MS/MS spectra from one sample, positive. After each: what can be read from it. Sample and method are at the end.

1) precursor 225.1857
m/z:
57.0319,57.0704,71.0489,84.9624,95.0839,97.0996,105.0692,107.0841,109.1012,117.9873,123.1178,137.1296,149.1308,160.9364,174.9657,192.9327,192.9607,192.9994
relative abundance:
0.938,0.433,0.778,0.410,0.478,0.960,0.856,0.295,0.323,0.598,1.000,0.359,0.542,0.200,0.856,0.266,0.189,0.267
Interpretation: The ion is C14H25O2+. Confidence 0.90. tR 14.9 min.
Peak assignments: m/z 57.0319 C3H5O+; m/z 57.0704 C4H9+; m/z 71.0489 C4H7O+; m/z 95.0839 C7H11+; m/z 97.0996 C7H13+; m/z 105.0692 C8H9+; m/z 107.0841 C8H11+; m/z 109.1012 C8H13+; m/z 123.1178 C9H15+

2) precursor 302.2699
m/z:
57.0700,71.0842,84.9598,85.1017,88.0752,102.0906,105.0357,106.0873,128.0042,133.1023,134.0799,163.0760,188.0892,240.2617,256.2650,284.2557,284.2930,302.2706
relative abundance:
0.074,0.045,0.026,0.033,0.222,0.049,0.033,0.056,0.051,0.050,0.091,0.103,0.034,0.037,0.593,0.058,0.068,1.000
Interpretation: Ion C17H36NO3+, likely [M+H]+ of C17H35NO3; structure open. Likely class: Carboxylic acids and derivatives. Confidence 0.96. tR 15.0 min.
Peak assignments: m/z 57.0700 C4H9+; m/z 71.0842 C5H11+; m/z 85.1017 C6H13+; m/z 88.0752 C4H10NO+; m/z 102.0906 C5H12NO+; m/z 106.0873 C4H12NO2+; m/z 133.1023 C10H13+; m/z 134.0799 C5H12NO3+; m/z 256.2650 C16H34NO+; m/z 284.2557 C17H34NO2+; m/z 302.2706 C17H36NO3+ (precursor)

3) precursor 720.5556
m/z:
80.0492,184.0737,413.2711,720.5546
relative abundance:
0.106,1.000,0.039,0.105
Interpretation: [M+H]+ of PC 31:0, C39H78NO8P (rule-based lipid annotation). tR 15.2 min.
Peak assignments: m/z 80.0492 C5H6N+; m/z 184.0737 C5H15NO4P+; m/z 720.5546 C39H79NO8P+ (precursor)

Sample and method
Mass spectrometer: 6545 Q-TOF LC/MS
This injection: run type: blank
Study: Untargeted metabolomics of mice BALF (treatment of ARDS with EVs) (POS mode 1E4 1E3)
